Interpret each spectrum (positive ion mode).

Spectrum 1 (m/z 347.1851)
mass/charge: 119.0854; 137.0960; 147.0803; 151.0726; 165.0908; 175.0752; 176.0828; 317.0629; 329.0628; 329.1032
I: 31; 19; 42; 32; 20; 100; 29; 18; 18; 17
ion: C9H11+; C9H13O+; C10H11O+; -; C10H13O2+ (loss of C10H14O3); C11H11O2+ (loss of C9H16O3); C11H12O2+•; -; -; -
Call: The ion is C20H27O5+. (p = 0.96). RT 197 s.

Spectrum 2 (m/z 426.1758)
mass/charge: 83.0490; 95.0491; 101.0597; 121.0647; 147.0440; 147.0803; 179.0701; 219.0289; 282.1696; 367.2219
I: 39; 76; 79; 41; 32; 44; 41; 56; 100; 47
ion: C5H7O+; C6H7O+; C5H9O2+; C8H9O+; C9H7O2+; C10H11O+; C10H11O3+; C11H7O5+; C15H24NO4+ (loss of C5H4O5); -
Call: The ion is C20H28NO9+. (p = 0.99). RT 197 s.

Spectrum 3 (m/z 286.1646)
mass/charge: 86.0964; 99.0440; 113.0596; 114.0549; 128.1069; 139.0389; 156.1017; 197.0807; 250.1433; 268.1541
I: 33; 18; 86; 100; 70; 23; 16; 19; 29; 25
ion: C5H12N+; C5H7O2+ (loss of C9H17NO3); C6H9O2+ (loss of C8H15NO3); C5H8NO2+ (loss of C9H16O3); C7H14NO+ (loss of C7H10O4); C7H7O3+ (loss of C7H17NO2); C8H14NO2+ (loss of C6H10O3); C10H13O4+ (loss of C4H11NO); C14H20NO3+ (loss of 2 H2O); C14H22NO4+ (loss of H2O)
Call: C14H24NO5+; most likely C14H23NO5 as [M+H]+. No structure assigned. (p = 0.77). RT 200 s.

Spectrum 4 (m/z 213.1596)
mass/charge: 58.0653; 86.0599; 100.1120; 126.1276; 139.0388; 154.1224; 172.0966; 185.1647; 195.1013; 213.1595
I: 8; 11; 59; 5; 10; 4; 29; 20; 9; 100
ion: C3H8N+ (loss of C8H13NO2); C4H8NO+ (loss of C7H13NO); C6H14N+ (loss of C5H7NO2); C8H16N+ (loss of C3H5NO2); -; C9H16NO+ (loss of C2H5NO); -; C10H21N2O+ (loss of CO); -; C11H21N2O2+ precursor
Call: C11H21N2O2+; most likely C11H20N2O2 as [M+H]+. No structure assigned. (p = 0.94). RT 202 s.

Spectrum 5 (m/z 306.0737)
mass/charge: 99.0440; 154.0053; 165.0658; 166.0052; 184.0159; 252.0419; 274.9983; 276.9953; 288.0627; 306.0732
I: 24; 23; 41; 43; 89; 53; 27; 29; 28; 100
ion: C5H7O2+; C7H5ClNO+ (loss of C5H12O5); -; C8H5ClNO+ (loss of C4H12O5); C8H7ClNO2+ (loss of C4H10O4); C12H11ClNO3+ (loss of 3 H2O); -; -; C12H15ClNO5+ (loss of H2O); C12H17ClNO6+ precursor
Call: C12H17ClNO6+; most likely C12H16ClNO6 as [M+H]+. No structure assigned. (p = 0.95). RT 204 s.

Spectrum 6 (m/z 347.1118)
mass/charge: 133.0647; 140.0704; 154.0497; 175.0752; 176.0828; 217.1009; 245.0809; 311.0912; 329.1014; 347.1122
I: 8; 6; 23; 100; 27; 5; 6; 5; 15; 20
ion: C9H9O+; -; -; C11H11O2+ (loss of C7H8O5); C11H12O2+•; C17H13+ (loss of CH6O7); C14H13O4+ (loss of C4H6O3); C18H15O5+ (loss of 2 H2O); C18H17O6+ (loss of H2O); C18H19O7+ precursor
Call: The ion is C18H19O7+. (p = 0.96). RT 205 s.

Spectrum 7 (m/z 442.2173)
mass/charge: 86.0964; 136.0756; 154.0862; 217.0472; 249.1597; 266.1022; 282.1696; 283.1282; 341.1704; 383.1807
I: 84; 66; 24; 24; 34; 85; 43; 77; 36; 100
ion: C5H12N+; C8H10NO+; C8H12NO2+; C10H7N3O3+•; C14H21N2O2+ (loss of C6H11NO6); C13H16NO5+ (loss of C7H16N2O3); C15H24NO4+ (loss of C5H8N2O4); C13H19N2O5+ (loss of C7H13NO3); C16H25N2O6+ (loss of C4H7NO2); C18H27N2O7+ (loss of C2H5NO)
Call: C20H32N3O8+; most likely C20H31N3O8 as [M+H]+. No structure assigned. (p = 0.92). RT 209 s.

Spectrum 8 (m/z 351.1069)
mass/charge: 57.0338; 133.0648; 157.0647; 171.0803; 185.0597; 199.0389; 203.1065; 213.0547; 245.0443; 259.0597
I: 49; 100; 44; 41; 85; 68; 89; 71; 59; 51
ion: C3H5O+; C9H9O+; C11H9O+ (loss of C6H10O7); C12H11O+ (loss of C5H8O7); C12H9O2+ (loss of C5H10O6); C12H7O3+ (loss of C5H12O5); C13H15O2+ (loss of C4H4O6); C13H9O3+ (loss of C4H10O5); C13H9O5+ (loss of C4H10O3); C14H11O5+ (loss of C3H8O3)
Call: C17H19O8+; most likely C17H18O8 as [M+H]+. No structure assigned. (p = 0.95). RT 209 s.

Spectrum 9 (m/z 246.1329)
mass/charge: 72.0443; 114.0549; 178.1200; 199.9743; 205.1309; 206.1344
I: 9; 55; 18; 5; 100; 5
ion: C3H6NO+ (loss of C8H14O4); C5H8NO2+ (loss of C6H12O3); -; -; -; -
Call: C11H20NO5+; most likely C11H19NO5 as [M+H]+. No structure assigned. (p = 0.94). RT 211 s.

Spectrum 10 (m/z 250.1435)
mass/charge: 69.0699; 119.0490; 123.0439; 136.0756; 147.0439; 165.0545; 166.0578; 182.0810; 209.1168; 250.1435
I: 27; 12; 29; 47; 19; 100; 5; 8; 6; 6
ion: C5H9+ (loss of C9H11NO3); C8H7O+ (loss of C6H13NO2); C7H7O2+ (loss of C7H13NO); C8H10NO+ (loss of C6H10O2); C9H7O2+ (loss of C5H13NO); C9H9O3+ (loss of C5H11N); -; C9H12NO3+ (loss of C5H8); C12H17O3+ (loss of C2H3N); C14H20NO3+ precursor
Call: The ion is C14H20NO3+. (p = 1.00). RT 213 s.

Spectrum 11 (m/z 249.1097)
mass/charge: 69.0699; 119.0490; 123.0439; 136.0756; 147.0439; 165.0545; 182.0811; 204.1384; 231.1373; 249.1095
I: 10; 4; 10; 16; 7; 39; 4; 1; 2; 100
ion: C5H9+ (loss of C7H9NaO4); C8H7O+ (loss of C4H11NaO3); C7H7O2+ (loss of C5H11NaO2); -; C9H7O2+ (loss of C3H11NaO2); C9H9O3+ (loss of C3H9NaO); -; -; -; C12H18NaO4+ precursor
Call: The ion is C12H18NaO4+. This ion alone may not settle the call. (p = 0.92). RT 213 s.

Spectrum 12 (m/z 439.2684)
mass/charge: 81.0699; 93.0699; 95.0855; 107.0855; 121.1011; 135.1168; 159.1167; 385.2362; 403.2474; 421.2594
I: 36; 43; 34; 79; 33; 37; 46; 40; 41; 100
ion: C6H9+; C7H9+; C7H11+; C8H11+; -; C10H15+; C12H15+; C24H33O4+ (loss of 3 H2O); C24H35O5+ (loss of 2 H2O); C24H37O6+ (loss of H2O)
Call: Formula only (level 4): ion C24H39O7+; adduct uncertain. RT 217 s.

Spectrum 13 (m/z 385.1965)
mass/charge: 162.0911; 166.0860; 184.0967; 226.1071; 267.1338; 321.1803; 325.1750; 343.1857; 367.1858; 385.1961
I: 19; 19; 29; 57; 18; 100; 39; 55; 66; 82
ion: C10H12NO+; C9H12NO2+; C9H14NO3+; C11H16NO4+ (loss of C7H13NO3); C13H19N2O4+ (loss of C5H10O3); C17H25N2O4+ (loss of CH2O2 + H2O); C16H25N2O5+ (loss of C2H4O2); C16H27N2O6+ (loss of C2H2O); C18H27N2O6+ (loss of H2O); C18H29N2O7+ precursor
Call: C18H29N2O7+; most likely C18H28N2O7 as [M+H]+. No structure assigned. Likely class: Carboxylic acids and derivatives. (p = 0.94). RT 217 s.

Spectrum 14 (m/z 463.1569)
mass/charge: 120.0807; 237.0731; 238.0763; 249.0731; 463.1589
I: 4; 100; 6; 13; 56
ion: -; C10H14NaO5+; -; C11H14NaO5+; C21H28NaO10+ precursor
Call: C21H28NaO10+; most likely C21H28O10 as [M+Na]+. No structure assigned. Likely class: Prenol lipids. (p = 0.96). RT 217 s.

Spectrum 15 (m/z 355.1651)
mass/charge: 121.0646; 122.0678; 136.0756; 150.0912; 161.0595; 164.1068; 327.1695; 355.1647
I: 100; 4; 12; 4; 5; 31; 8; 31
ion: C8H9O+; -; C8H10NO+; -; C10H9O2+ (loss of C10H14N2O2); C10H14NO+ (loss of C10H9NO3); C19H23N2O3+ (loss of CO); C20H23N2O4+ precursor
Call: C20H23N2O4+; most likely C20H22N2O4 as [M+H]+. No structure assigned. Likely class: Carboxylic acids and derivatives. (p = 1.00). RT 219 s.
Ranked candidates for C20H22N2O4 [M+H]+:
- 22% COc1ccc(CC2C(=O)NC(Cc3ccc(O)cc3)C(=O)N2C)cc1 (in silico)
- 78% something else

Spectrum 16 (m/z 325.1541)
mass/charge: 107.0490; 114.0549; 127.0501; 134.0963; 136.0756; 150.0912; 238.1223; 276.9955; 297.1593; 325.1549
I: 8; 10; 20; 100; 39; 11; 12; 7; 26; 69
ion: C7H7O+; C5H8NO2+; C5H7N2O2+ (loss of C14H14O); C9H12N+ (loss of C10H9NO3); C8H10NO+ (loss of C11H11NO2); C9H12NO+ (loss of C10H9NO2); C16H16NO+ (loss of C3H5NO2); -; C18H21N2O2+ (loss of CO); C19H21N2O3+ precursor
Call: C19H21N2O3+; most likely C19H20N2O3 as [M+H]+. No structure assigned. (p = 1.00). RT 220 s.
Ranked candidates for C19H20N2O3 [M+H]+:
- 7% Cyclo(Phenylalanyl-N-methyltyrosyl), CN1C(=O)C(Cc2ccccc2)NC(=O)C1Cc1ccc(O)cc1
- 3% CN1C(=O)C(Cc2ccc(O)cc2)NC(=O)C1Cc1ccccc1 (in silico)
- 90% something else

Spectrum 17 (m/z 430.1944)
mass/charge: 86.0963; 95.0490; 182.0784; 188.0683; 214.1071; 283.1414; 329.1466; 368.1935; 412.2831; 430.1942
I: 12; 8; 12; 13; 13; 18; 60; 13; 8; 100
ion: C5H12N+; C6H7O+; C7H13NNaO3+; C9H11NNaO2+; C10H16NO4+; C15H20N2NaO2+ (loss of C5H9NO4); C16H22N2NaO4+ (loss of C4H7NO2); C19H27N3NaO3+ (loss of CH2O3); -; C20H29N3NaO6+ precursor
Call: C20H29N3NaO6+; most likely C20H29N3O6 as [M+Na]+. No structure assigned. This ion alone may not settle the call. (p = 0.92). RT 226 s.

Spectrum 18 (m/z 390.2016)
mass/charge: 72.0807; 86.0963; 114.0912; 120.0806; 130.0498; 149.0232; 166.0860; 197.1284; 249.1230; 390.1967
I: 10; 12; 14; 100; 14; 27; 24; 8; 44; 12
ion: C4H10N+; C5H12N+; C6H12NO+; C8H10N+; C5H8NO3+; C8H5O3+; C9H12NO2+; C10H17N2O2+ (loss of C10H11NO3); C13H17N2O3+ (loss of C7H11NO2); -
Call: C20H28N3O5+; most likely C20H27N3O5 as [M+H]+. No structure assigned. (p = 0.84). RT 226 s.

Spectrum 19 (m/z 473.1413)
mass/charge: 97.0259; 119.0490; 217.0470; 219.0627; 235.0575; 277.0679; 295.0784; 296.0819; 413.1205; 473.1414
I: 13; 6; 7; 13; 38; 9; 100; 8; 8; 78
ion: C3H6NaO2+; C8H7O+; C10H10NaO4+; C10H12NaO4+; C10H12NaO5+; C12H14NaO6+ (loss of C10H12O4); C12H16NaO7+ (loss of C10H10O3); -; C20H22NaO8+ (loss of C2H4O2); C22H26NaO10+ precursor
Call: C22H26NaO10+; most likely C22H26O10 as [M+Na]+. No structure assigned. (p = 0.98). RT 236 s.

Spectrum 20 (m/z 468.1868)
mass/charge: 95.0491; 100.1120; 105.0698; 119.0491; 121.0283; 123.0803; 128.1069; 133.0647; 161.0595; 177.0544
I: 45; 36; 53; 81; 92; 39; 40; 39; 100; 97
ion: C6H7O+; -; C8H9+; C8H7O+; C7H5O2+; C8H11O+; -; C9H9O+; C10H9O2+; C10H9O3+
Call: The ion is C22H30NO10+. (p = 0.96). RT 237 s.

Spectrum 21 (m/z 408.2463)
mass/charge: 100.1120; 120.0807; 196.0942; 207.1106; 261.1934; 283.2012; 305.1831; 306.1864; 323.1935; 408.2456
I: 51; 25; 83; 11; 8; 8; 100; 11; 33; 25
ion: C6H14N+; C8H10N+; C8H15NNaO3+; C9H16N2NaO2+; C14H26N2NaO+ (loss of C5H9NO4); C15H27N2O3+ (loss of C4H8NNaO2); C15H26N2NaO3+ (loss of C4H9NO2); -; C15H28N2NaO4+ (loss of C4H7NO); C19H35N3NaO5+ precursor
Call: C19H35N3NaO5+; most likely C19H35N3O5 as [M+Na]+. No structure assigned. (p = 0.93). RT 237 s.

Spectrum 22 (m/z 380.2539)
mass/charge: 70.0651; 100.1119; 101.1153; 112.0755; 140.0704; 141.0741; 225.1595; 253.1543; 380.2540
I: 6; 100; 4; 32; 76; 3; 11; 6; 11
ion: C4H8N+; C6H14N+; -; C6H10NO+; C7H10NO2+; -; C12H21N2O2+ (loss of C8H13NO2); C13H21N2O3+ (loss of C7H13NO); C20H34N3O4+ precursor
Call: The ion is C20H34N3O4+. (p = 0.98). RT 238 s.

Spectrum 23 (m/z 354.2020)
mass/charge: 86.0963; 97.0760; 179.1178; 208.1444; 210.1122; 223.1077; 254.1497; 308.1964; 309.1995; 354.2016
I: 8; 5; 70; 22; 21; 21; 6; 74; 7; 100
ion: C5H12N+; C5H9N2+; C10H15N2O+ (loss of C7H13NO4); C11H18N3O+ (loss of C6H10O4); C11H16NO3+ (loss of C6H12N2O2); C11H15N2O3+ (loss of C6H13NO2); C12H20N3O3+ (loss of C5H8O2); C16H26N3O3+ (loss of CH2O2); -; C17H28N3O5+ precursor
Call: Best formula C17H27N3O5 as [M+H]+; not identified further. RT 239 s.

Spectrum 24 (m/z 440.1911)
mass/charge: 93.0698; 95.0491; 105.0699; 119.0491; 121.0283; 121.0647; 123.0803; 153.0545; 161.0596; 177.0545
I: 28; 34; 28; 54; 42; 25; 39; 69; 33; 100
ion: C7H9+; C6H7O+; C8H9+; C8H7O+; C7H5O2+; C8H9O+; C8H11O+; C8H9O3+; C10H9O2+; C10H9O3+
Call: C21H30NO9+; most likely C21H26O9 as [M+NH4]+. No structure assigned. (p = 0.97). RT 239 s.

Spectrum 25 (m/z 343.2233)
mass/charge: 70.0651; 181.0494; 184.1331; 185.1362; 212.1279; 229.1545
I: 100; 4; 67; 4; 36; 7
ion: C4H8N+; -; C10H18NO2+ (loss of C7H13NO3); -; C11H18NO3+ (loss of C6H13NO2); C11H21N2O3+ (loss of C6H10O2)
Call: C17H31N2O5+; most likely C17H30N2O5 as [M+H]+. No structure assigned. (p = 0.98). RT 240 s.

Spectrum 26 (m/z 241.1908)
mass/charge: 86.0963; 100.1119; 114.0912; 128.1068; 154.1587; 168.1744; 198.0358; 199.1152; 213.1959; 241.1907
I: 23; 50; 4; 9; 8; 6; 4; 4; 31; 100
ion: C5H12N+ (loss of C8H13NO2); C6H14N+ (loss of C7H11NO2); C6H12NO+ (loss of C7H13NO); C7H14NO+ (loss of C6H11NO); C10H20N+ (loss of C3H5NO2); C11H22N+ (loss of C2H3NO2); -; -; C12H25N2O+ (loss of CO); C13H25N2O2+ precursor
Call: The ion is C13H25N2O2+. (p = 1.00). RT 249 s.

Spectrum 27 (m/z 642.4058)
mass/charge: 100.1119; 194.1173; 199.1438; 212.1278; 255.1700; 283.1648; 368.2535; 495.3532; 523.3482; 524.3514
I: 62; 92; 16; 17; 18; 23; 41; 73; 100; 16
ion: C6H14N+; C11H16NO2+; C10H19N2O2+; C11H18NO3+; C13H23N2O3+; C14H23N2O4+; C19H34N3O4+; -; C27H47N4O6+ (loss of C4H9NO3); -
Call: C31H56N5O9+; most likely C31H55N5O9 as [M+H]+. No structure assigned. (p = 0.84). RT 250 s.

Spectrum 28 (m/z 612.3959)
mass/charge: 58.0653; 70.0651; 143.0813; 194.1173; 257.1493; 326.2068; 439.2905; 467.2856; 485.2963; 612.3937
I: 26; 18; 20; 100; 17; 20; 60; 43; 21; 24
ion: C3H8N+; C4H8N+; C6H11N2O2+; C11H16NO2+; C12H21N2O4+; C16H28N3O4+; C22H39N4O5+ (loss of C8H15NO3); C23H39N4O6+ (loss of C7H15NO2); C23H41N4O7+ (loss of C7H13NO); C30H54N5O8+ precursor
Call: Ion formula probably C30H54N5O8+. This ion alone may not settle the call. (p = 0.72). RT 255 s.

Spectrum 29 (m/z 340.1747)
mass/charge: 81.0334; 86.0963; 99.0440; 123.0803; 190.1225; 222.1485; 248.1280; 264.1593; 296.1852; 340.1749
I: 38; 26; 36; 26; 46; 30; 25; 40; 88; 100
ion: C5H5O+; C5H12N+; C5H7O2+; C8H11O+; C12H16NO+ (loss of C5H10O5); C13H20NO2+ (loss of C4H6O4); C14H18NO3+ (loss of C3H8O3); C15H22NO3+ (loss of C2H4O3); C16H26NO4+ (loss of CO2); C17H26NO6+ precursor
Call: The ion is C17H26NO6+. (p = 0.97). RT 265 s.

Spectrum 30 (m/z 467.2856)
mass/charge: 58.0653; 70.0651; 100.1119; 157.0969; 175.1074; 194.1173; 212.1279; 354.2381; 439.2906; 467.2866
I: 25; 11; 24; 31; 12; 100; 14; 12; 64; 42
ion: C3H8N+; C4H8N+; C6H14N+; C7H13N2O2+; C7H15N2O3+; C11H16NO2+; C11H18NO3+; C18H32N3O4+ (loss of C5H7NO2); C22H39N4O5+ (loss of CO); C23H39N4O6+ precursor
Call: C23H39N4O6+; most likely C23H38N4O6 as [M+H]+. No structure assigned. (p = 0.99). RT 267 s.

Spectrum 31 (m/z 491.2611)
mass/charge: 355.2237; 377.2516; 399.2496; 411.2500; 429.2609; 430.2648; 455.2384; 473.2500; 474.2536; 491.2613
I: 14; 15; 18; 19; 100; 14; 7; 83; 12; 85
ion: C21H32NaO3+ (loss of C4H8O5); -; C23H36NaO4+ (loss of C2H4O4); C24H36NaO4+ (loss of CH4O4); C24H38NaO5+ (loss of CH2O3); -; -; C25H38NaO7+ (loss of H2O); -; C25H40NaO8+ precursor
Call: C25H40NaO8+; most likely C25H40O8 as [M+Na]+. No structure assigned. (p = 0.98). RT 269 s.

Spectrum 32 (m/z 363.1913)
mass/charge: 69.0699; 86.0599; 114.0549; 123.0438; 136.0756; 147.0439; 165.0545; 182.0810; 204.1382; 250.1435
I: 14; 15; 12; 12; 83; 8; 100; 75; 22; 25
ion: C5H9+; C4H8NO+; C5H8NO2+; C7H7O2+; C8H10NO+; C9H7O2+; C9H9O3+ (loss of C10H18N2O2); C9H12NO3+ (loss of C10H15NO2); C13H18NO+ (loss of C6H9NO4); C14H20NO3+ (loss of C5H7NO2)
Call: C19H27N2O5+; most likely C19H26N2O5 as [M+H]+. No structure assigned. Likely class: Carboxylic acids and derivatives. (p = 0.99). RT 271 s.
Ranked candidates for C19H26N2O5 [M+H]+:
- 21% CC(=O)NC(C)C(=O)NC(Cc1ccc(OCC=C(C)C)cc1)C(=O)O (in silico)
- 79% something else

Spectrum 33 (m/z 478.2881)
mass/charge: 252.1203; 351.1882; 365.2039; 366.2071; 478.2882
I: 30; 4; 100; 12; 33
ion: C11H19NNaO4+; -; C17H30N2NaO5+ (loss of C6H11NO); -; C23H41N3NaO6+ precursor
Call: C23H41N3NaO6+; most likely C23H41N3O6 as [M+Na]+. No structure assigned. (p = 0.99). RT 271 s.

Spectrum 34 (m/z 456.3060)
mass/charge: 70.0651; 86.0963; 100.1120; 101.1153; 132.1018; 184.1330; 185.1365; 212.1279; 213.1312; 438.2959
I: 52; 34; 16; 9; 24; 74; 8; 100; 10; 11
ion: C4H8N+; C5H12N+; C6H14N+; -; C6H14NO2+; C10H18NO2+; -; C11H18NO3+; -; C23H40N3O5+ (loss of H2O)
Call: C23H42N3O6+; most likely C23H41N3O6 as [M+H]+. No structure assigned. (p = 0.81). RT 272 s.

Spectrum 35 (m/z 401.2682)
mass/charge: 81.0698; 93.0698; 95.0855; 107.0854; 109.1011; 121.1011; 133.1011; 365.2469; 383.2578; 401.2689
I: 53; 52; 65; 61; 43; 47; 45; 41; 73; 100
ion: C6H9+; C7H9+; C7H11+; C8H11+; C8H13+; -; C10H13+; C25H33O2+ (loss of 2 H2O); C25H35O3+ (loss of H2O); C25H37O4+ precursor
Call: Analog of Bufalin (CC12CCC(O)CC1CCC1C2CCC2(C)C(c3ccc(=O)oc3)CCC12O); mass difference +14.0157, +CH2. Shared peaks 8, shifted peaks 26. Ion C25H37O4+, neutral C25H36O4. Suggests one more CH2 (methylated form or homolog). The formula is firmer than the structure. RT 272 s.

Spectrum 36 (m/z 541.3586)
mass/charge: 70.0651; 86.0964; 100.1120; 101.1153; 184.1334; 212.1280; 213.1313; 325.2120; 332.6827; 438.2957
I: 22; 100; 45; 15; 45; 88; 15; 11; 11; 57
ion: C4H8N+; C5H12N+; C6H14N+; -; C10H18NO2+; C11H18NO3+; -; C17H29N2O4+; -; C23H40N3O5+ (loss of C4H9NO2)
Call: C27H49N4O7+; most likely C27H48N4O7 as [M+H]+. No structure assigned. (p = 0.97). RT 275 s.

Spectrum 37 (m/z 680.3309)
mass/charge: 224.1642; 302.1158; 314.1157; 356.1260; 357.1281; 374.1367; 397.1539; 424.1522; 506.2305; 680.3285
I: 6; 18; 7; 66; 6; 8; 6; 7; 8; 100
ion: C13H22NO2+; C13H13FN7O+; -; -; -; -; -; C20H19FN7O3+; C26H29FN7O3+ (loss of C7H14N2O3); C33H43FN9O6+ precursor
Call: Best formula C33H42FN9O6 as [M+H]+; not identified further. RT 276 s.

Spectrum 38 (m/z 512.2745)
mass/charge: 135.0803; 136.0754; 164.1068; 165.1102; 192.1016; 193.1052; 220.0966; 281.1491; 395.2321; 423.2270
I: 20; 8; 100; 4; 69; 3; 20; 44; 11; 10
ion: C9H11O+; C8H10NO+; C10H14NO+; -; C11H14NO2+; -; C12H14NO3+; C14H21N2O4+; C24H31N2O3+ (loss of C4H7NO3); C25H31N2O4+ (loss of C3H7NO2)
Call: C28H38N3O6+; most likely C28H37N3O6 as [M+H]+. No structure assigned. (p = 0.99). RT 279 s.

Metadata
Sample origin: Alternaria
Acquired on: Q Exactive
Sample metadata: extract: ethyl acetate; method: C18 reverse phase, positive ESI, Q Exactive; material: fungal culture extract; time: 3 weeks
Study: Chemical and Genetic Fungal Diversity
